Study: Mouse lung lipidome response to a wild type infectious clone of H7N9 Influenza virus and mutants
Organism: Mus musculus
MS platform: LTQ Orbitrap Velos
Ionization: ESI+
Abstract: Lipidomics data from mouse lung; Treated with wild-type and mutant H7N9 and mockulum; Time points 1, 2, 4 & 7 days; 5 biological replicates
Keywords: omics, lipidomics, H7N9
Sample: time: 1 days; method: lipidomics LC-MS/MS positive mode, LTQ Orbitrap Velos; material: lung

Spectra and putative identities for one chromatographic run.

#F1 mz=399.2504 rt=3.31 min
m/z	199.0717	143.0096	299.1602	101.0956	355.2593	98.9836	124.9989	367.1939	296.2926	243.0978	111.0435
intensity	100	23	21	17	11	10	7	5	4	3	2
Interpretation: Tentative: Tri(butoxyethyl)phosphate (C18H39O7P, [M+H]+), CCCCOCCOP(=O)(OCCOCCCC)OCCOCCCC, or a close isomer. Compound class: Organic phosphoric acids and derivatives.
Fragment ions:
- 98.9836 H4O4P+
- 101.0956 C6H13O+
- 124.9989 C2H6O4P+
- 143.0096 C2H8O5P+
- 199.0717 C6H16O5P+
- 243.0978 C8H20O6P+ (C10H20O lost)
- 299.1602 C12H28O6P+ (C6H12O lost)

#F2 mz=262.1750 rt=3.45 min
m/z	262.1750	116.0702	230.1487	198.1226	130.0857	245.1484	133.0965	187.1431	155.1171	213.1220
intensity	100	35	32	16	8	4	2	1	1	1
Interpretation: C11H24N3O4+; most likely C11H23N3O4 as [M+H]+. No structure assigned. Class: Carboxylic acids and derivatives. (p = 0.88).
Fragment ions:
- 116.0702 C5H10NO2+ (C6H14N2O2 lost)
- 130.0857 C6H12NO2+ (C5H12N2O2 lost)
- 133.0965 C5H13N2O2+ (C6H11NO2 lost)
- 198.1226 C9H16N3O2+ (C2H8O2 lost)
- 230.1487 C10H20N3O3+ (CH4O lost)
- 245.1484 C11H21N2O4+ (NH3 lost)
- 262.1750 C11H24N3O4+ precursor
Candidates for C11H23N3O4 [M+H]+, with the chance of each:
- COC(=O)NCCCCNCCCNC(=O)OC (in silico), p=22%
- none of these, p=78%

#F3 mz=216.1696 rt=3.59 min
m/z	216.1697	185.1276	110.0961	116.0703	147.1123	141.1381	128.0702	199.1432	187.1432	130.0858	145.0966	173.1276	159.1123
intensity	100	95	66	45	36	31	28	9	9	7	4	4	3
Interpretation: C10H22N3O2+; most likely C10H21N3O2 as [M+H]+. No structure assigned. Class: Carboxylic acids and derivatives. (p = 0.82).
Fragment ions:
- 110.0961 C7H12N+ (C3H10N2O2 lost)
- 116.0703 C5H10NO2+ (C5H12N2 lost)
- 128.0702 C6H10NO2+ (C4H12N2 lost)
- 130.0858 C6H12NO2+ (C4H10N2 lost)
- 141.1381 C8H17N2+ (C2H5NO2 lost)
- 145.0966 C6H13N2O2+ (C4H9N lost)
- 147.1123 C6H15N2O2+ (C4H7N lost)
- 185.1276 C9H17N2O2+ (CH5N lost)
- 187.1432 C9H19N2O2+ (CH3N lost)
- 199.1432 C10H19N2O2+ (NH3 lost)
- 216.1697 C10H22N3O2+ precursor

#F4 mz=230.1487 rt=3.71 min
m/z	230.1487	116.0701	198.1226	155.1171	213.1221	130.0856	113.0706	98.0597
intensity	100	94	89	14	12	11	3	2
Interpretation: The ion is C10H20N3O3+. (p = 0.98).
Fragment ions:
- 116.0701 C5H10NO2+ (C5H10N2O lost)
- 130.0856 C6H12NO2+ (C4H8N2O lost)
- 155.1171 C8H15N2O+ (C2H5NO2 lost)
- 198.1226 C9H16N3O2+ (CH4O lost)
- 213.1221 C10H17N2O3+ (NH3 lost)
- 230.1487 C10H20N3O3+ precursor

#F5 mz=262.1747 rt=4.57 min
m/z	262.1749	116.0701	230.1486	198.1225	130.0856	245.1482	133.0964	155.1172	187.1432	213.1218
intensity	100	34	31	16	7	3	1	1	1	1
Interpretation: C11H24N3O4+; most likely C11H23N3O4 as [M+H]+. No structure assigned. Class: Carboxylic acids and derivatives. (p = 0.88).
Fragment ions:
- 116.0701 C5H10NO2+ (C6H14N2O2 lost)
- 130.0856 C6H12NO2+ (C5H12N2O2 lost)
- 133.0964 C5H13N2O2+ (C6H11NO2 lost)
- 198.1225 C9H16N3O2+ (C2H8O2 lost)
- 230.1486 C10H20N3O3+ (CH4O lost)
- 245.1482 C11H21N2O4+ (NH3 lost)
- 262.1749 C11H24N3O4+ precursor
Candidates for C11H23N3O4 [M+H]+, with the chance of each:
- COC(=O)NCCCCNCCCNC(=O)OC (in silico), p=22%
- none of these, p=78%

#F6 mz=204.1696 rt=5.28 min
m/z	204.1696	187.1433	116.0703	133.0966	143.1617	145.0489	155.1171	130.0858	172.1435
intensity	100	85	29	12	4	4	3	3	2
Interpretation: The ion is C9H22N3O2+. (p = 0.99).
Fragment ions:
- 116.0703 C5H10NO2+ (C4H12N2 lost)
- 133.0966 C5H13N2O2+ (C4H9N lost)
- 155.1171 C8H15N2O+ (CH7NO lost)
- 187.1433 C9H19N2O2+ (NH3 lost)
- 204.1696 C9H22N3O2+ precursor
Candidates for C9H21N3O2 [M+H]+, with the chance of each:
- methyl N-[3-(4-aminobutylamino)propyl]carbamate, COC(=O)NCCCNCCCCN, p=10%
- NCCCNCCCCNC(=O)CO (in silico), p=3%
- methyl N-[4-(3-aminopropylamino)butyl]carbamate, COC(=O)NCCCCNCCCN (in silico), p=3%
- none of these, p=84%

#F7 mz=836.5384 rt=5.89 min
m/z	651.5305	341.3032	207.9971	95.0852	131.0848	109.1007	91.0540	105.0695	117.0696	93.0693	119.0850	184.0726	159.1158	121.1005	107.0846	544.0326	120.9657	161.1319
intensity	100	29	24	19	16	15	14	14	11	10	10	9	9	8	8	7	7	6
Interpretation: Lipid: PS 40:6 (C46H78NO10P, [M+H]+).
Fragment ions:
- 91.0540 C7H7+
- 93.0693 C7H9+
- 95.0852 C7H11+
- 105.0695 C8H9+
- 107.0846 C8H11+
- 109.1007 C8H13+
- 117.0696 C9H9+
- 119.0850 C9H11+
- 121.1005 C9H13+
- 131.0848 C10H11+
- 159.1158 C12H15+
- 161.1319 C12H17+
- 341.3032 C21H41O3+

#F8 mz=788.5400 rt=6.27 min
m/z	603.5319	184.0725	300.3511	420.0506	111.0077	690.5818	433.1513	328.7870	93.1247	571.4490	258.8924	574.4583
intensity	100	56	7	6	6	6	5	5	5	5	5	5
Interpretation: [M+H]+ of PS 36:2, C42H78NO10P (rule-based lipid annotation). Only the total of carbons and double bonds is known.
Fragment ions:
- 111.0077 C5H3O3+
- 571.4490 C33H64O5P+
- 603.5319 C39H71O4+ (C3H8NO6P lost)

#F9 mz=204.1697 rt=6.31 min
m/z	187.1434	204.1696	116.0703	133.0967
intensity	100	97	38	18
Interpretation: The ion is C9H22N3O2+. (p = 0.99).
Fragment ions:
- 116.0703 C5H10NO2+ (C4H12N2 lost)
- 133.0967 C5H13N2O2+ (C4H9N lost)
- 187.1434 C9H19N2O2+ (NH3 lost)
- 204.1696 C9H22N3O2+ precursor
Candidates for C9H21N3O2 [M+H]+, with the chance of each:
- methyl N-[3-(4-aminobutylamino)propyl]carbamate, COC(=O)NCCCNCCCCN, p=10%
- NCCCNCCCCNC(=O)CO (in silico), p=3%
- methyl N-[4-(3-aminopropylamino)butyl]carbamate, COC(=O)NCCCCNCCCN (in silico), p=3%
- none of these, p=84%

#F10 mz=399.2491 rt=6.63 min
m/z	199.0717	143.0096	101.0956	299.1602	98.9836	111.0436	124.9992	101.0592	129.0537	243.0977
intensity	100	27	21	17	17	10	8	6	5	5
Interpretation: Tentative: Tri(butoxyethyl)phosphate (C18H39O7P, [M+H]+), O(CCCC)CCOP(=O)(OCCOCCCC)OCCOCCCC, or a close isomer. Belongs to Organic acids and derivatives / Organic phosphoric acids and derivatives.
Fragment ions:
- 124.9992 C2H6O4P+
- 143.0096 C2H8O5P+
- 199.0717 C6H16O5P+
- 243.0977 C8H20O6P+ (C10H20O lost)
- 299.1602 C12H28O6P+ (C6H12O lost)

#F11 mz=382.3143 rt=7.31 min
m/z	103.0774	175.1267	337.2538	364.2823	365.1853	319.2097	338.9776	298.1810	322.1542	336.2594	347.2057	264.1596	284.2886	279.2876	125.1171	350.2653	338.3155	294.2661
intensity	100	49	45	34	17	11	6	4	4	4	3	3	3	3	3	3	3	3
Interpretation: No confident match or formula.

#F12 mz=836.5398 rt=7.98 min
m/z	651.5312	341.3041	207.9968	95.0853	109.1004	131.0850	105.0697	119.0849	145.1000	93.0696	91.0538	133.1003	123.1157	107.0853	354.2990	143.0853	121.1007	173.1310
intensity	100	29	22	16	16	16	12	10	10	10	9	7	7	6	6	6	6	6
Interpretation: Fragments are those of a phosphatidylserine. Mass fits PS 40:6, C46H78NO10P, as [M+H]+. Only the total of carbons and double bonds is known.
Fragment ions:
- 91.0538 C7H7+
- 93.0696 C7H9+
- 95.0853 C7H11+
- 105.0697 C8H9+
- 107.0853 C8H11+
- 109.1004 C8H13+
- 119.0849 C9H11+
- 121.1007 C9H13+
- 123.1157 C9H15+
- 131.0850 C10H11+
- 133.1003 C10H13+
- 143.0853 C11H11+
- 145.1000 C11H13+
- 173.1310 C13H17+
- 341.3041 C21H41O3+
- 354.2990 C21H40NO3+

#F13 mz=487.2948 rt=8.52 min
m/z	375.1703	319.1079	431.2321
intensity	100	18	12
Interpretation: C29H44O4P+; most likely C29H43O4P as [M+H]+. No structure assigned. Class: Organic phosphoric acids and derivatives. (p = 0.94).
Fragment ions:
- 319.1079 C17H20O4P+ (C12H24 lost)
- 375.1703 C21H28O4P+ (C8H16 lost)
- 431.2321 C25H36O4P+ (C4H8 lost)
Candidates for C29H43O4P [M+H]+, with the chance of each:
- CC(C)(C)c1cc2c(c(C(C)(C)C)c1)OP(=O)(O)Oc1c(cc(C(C)(C)C)cc1C(C)(C)C)C2, p=45%
- CC(C)(C)c1ccc2c(C(C)(C)C)c1Cc1c(C(C)(C)C)ccc(c1C(C)(C)C)OP(=O)(O)O2, p=4%
- COP1(=O)Oc2c(cc(C(C)(C)C)cc2C(C)(C)C)-c2cc(C(C)(C)C)cc(C(C)(C)C)c2O1, p=4%
- CC(C)(C)c1cc2c(c(C(C)(C)C)c1)Cc1c(cc(C(C)(C)C)cc1C(C)(C)C)OP(=O)(O)O2, p=4%
- none of these, p=43%

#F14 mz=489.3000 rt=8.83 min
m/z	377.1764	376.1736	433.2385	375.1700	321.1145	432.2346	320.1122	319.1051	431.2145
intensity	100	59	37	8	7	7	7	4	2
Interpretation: Not annotated.

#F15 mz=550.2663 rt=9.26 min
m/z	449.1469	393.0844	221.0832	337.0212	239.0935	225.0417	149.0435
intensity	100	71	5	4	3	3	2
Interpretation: No annotation.

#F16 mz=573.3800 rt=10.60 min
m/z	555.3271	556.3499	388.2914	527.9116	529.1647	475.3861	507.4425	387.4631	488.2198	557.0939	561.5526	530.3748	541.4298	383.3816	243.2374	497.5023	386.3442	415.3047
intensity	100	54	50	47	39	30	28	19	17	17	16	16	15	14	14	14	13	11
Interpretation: Not annotated.

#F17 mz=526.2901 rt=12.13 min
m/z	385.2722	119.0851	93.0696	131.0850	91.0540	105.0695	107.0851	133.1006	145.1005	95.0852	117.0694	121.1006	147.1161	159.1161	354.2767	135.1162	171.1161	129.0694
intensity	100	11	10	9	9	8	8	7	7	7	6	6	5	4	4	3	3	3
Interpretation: Fragments are those of a lysophosphatidylethanolamine. Mass fits LPE 22:6, C27H44NO7P, as [M+H]+.
Fragment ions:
- 91.0540 C7H7+
- 93.0696 C7H9+
- 95.0852 C7H11+
- 105.0695 C8H9+
- 107.0851 C8H11+
- 117.0694 C9H9+
- 119.0851 C9H11+
- 121.1006 C9H13+
- 131.0850 C10H11+
- 133.1006 C10H13+
- 145.1005 C11H13+
- 147.1161 C11H15+
- 159.1161 C12H15+
- 385.2722 C25H37O3+ (C2H8NO4P lost)

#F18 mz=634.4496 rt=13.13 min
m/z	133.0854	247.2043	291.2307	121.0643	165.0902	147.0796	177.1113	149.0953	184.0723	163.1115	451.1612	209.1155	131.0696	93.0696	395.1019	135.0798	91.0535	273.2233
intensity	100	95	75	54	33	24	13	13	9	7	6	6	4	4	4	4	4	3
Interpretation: Nonoxynol-9, CCCCCCCCCc1ccc(OCCOCCOCCOCCOCCOCCOCCOCCOCCO)cc1 or a close isomer (C33H60O10, [M+NH4]+). Class: Phenol ethers. (p = 0.94).
Fragment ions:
- 93.0696 C7H9+
- 121.0643 C8H9O+
- 131.0696 C6H11O3+
- 133.0854 C6H13O3+
- 135.0798 C9H11O+
- 147.0796 C10H11O+
- 149.0953 C10H13O+
- 163.1115 C11H15O+
- 165.0902 C10H13O2+
- 177.1113 C8H17O4+
- 209.1155 C12H17O3+
- 247.2043 C17H27O+
- 291.2307 C19H31O2+
Candidates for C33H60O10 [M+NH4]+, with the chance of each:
- Nonoxynol-9, CCCCCCCCCc1ccc(OCCOCCOCCOCCOCCOCCOCCOCCOCCO)cc1, p=25%
- CCC(C)CCC(CC)c1ccc(OCCOCCOCCOCCOCCOCCOCCOCCOCCO)cc1, p=7%
- CCC(C)CC(C)(CC)c1ccc(OCCOCCOCCOCCOCCOCCOCCOCCOCCO)cc1, p=6%
- CCCCCCC(C)(C)c1ccc(OCCOCCOCCOCCOCCOCCOCCOCCOCCO)cc1, p=5%
- none of these, p=57%

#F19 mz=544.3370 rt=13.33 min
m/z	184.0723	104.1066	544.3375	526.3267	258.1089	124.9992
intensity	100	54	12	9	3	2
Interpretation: lysophosphatidylcholine; LPC 20:4; C28H50NO7P; [M+H]+.
Fragment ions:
- 104.1066 C5H14NO+
- 184.0723 C5H15NO4P+
- 526.3267 C28H49NO6P+ (H2O lost)
- 544.3375 C28H51NO7P+ precursor

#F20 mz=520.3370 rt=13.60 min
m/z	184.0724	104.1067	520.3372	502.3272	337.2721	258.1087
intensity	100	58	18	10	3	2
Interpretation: [M+H]+ of LPC 18:2, C26H50NO7P (rule-based lipid annotation). Double-bond position and branching are not determined.
Fragment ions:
- 104.1067 C5H14NO+
- 184.0724 C5H15NO4P+
- 502.3272 C26H49NO6P+ (H2O lost)
- 520.3372 C26H51NO7P+ precursor

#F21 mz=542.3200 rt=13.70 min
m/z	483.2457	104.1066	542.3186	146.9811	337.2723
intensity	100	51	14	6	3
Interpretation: C26H50NNaO7P+; most likely C26H50NO7P as [M+Na]+. No structure assigned. Class: Glycerophospholipids. (p = 0.98).
Fragment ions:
- 104.1066 C5H14NO+
- 146.9811 C2H5NaO4P+
- 483.2457 C23H41NaO7P+ (C3H9N lost)
- 542.3186 C26H50NNaO7P+ precursor

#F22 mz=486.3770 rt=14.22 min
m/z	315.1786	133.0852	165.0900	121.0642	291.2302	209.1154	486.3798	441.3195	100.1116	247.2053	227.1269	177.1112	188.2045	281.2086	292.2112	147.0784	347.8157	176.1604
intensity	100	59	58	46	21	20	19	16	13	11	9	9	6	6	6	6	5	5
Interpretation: C27H52NO6+; most likely C27H48O6 as [M+NH4]+. No structure assigned. Class: Benzene and substituted derivatives. (p = 0.96).
Fragment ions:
- 121.0642 C8H9O+
- 165.0900 C10H13O2+
- 209.1154 C12H17O3+
- 227.1269 C12H19O4+
- 247.2053 C17H27O+
- 292.2112 C14H30NO5+ (C13H22O lost)
- 315.1786 C16H27O6+ (C11H25N lost)
- 441.3195 C25H45O6+ (C2H7N lost)
- 486.3798 C27H52NO6+ precursor

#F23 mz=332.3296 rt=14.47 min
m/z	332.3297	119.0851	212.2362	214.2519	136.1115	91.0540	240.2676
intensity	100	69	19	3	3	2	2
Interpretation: The ion is C23H42N+. Class: Benzene and substituted derivatives. (p = 1.00).
Fragment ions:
- 119.0851 C9H11+
- 136.1115 C9H14N+ (C14H28 lost)
- 212.2362 C14H30N+ (C9H12 lost)
- 214.2519 C14H32N+ (C9H10 lost)
- 332.3297 C23H42N+ precursor

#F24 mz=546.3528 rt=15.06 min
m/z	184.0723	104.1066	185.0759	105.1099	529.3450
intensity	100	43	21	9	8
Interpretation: lysophosphatidylcholine; LPC 20:3; C28H52NO7P; [M+H]+. Double-bond position and branching are not determined.
Fragment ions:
- 104.1066 C5H14NO+
- 184.0723 C5H15NO4P+

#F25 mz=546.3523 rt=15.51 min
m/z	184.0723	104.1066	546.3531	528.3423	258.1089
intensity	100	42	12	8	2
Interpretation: Fragments are those of a lysophosphatidylcholine. Mass fits LPC 20:3, C28H52NO7P, as [M+H]+. The chain is known only by its carbons and double bonds.
Fragment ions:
- 104.1066 C5H14NO+
- 184.0723 C5H15NO4P+
- 528.3423 C28H51NO6P+ (H2O lost)
- 546.3531 C28H53NO7P+ precursor

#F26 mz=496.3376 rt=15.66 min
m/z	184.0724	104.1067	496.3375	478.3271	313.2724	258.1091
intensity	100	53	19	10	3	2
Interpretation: LPC 16:0, C24H50NO7P, [M+H]+; lysophosphatidylcholine by its class-specific fragments.
Fragment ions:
- 104.1067 C5H14NO+
- 184.0724 C5H15NO4P+
- 478.3271 C24H49NO6P+ (H2O lost)
- 496.3375 C24H51NO7P+ precursor

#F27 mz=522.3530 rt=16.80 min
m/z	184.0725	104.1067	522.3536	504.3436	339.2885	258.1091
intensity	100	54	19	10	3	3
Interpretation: Level 3: LPC 18:1 | C26H52NO7P | [M+H]+. The chain is known only by its carbons and double bonds.
Fragment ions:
- 104.1067 C5H14NO+
- 184.0725 C5H15NO4P+
- 504.3436 C26H51NO6P+ (H2O lost)
- 522.3536 C26H53NO7P+ precursor

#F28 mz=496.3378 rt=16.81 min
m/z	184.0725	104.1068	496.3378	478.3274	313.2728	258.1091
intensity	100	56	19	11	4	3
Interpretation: [M+H]+ of LPC 16:0, C24H50NO7P (rule-based lipid annotation). Branching and the place of the chain on the backbone are not determined.
Fragment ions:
- 104.1068 C5H14NO+
- 184.0725 C5H15NO4P+
- 478.3274 C24H49NO6P+ (H2O lost)
- 496.3378 C24H51NO7P+ precursor

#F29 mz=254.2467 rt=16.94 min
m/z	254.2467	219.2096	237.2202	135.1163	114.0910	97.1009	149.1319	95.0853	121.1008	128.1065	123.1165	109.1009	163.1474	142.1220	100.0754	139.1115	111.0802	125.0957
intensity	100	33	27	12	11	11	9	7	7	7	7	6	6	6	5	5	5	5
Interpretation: C16H32NO+; most likely C16H31NO as [M+H]+. No structure assigned. Class: Fatty Acyls. (p = 0.91).
Fragment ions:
- 95.0853 C7H11+ (C9H21NO lost)
- 97.1009 C7H13+ (C9H19NO lost)
- 100.0754 C5H10NO+ (C11H22 lost)
- 109.1009 C8H13+ (C8H19NO lost)
- 111.0802 C7H11O+ (C9H21N lost)
- 114.0910 C6H12NO+ (C10H20 lost)
- 121.1008 C9H13+ (C7H19NO lost)
- 123.1165 C9H15+ (C7H17NO lost)
- 125.0957 C8H13O+ (C8H19N lost)
- 128.1065 C7H14NO+ (C9H18 lost)
- 135.1163 C10H15+ (C6H17NO lost)
- 139.1115 C9H15O+ (C7H17N lost)
- 142.1220 C8H16NO+ (C8H16 lost)
- 219.2096 C16H27+ (H2O + NH3 lost)
- 237.2202 C16H29O+ (NH3 lost)
- 254.2467 C16H32NO+ precursor
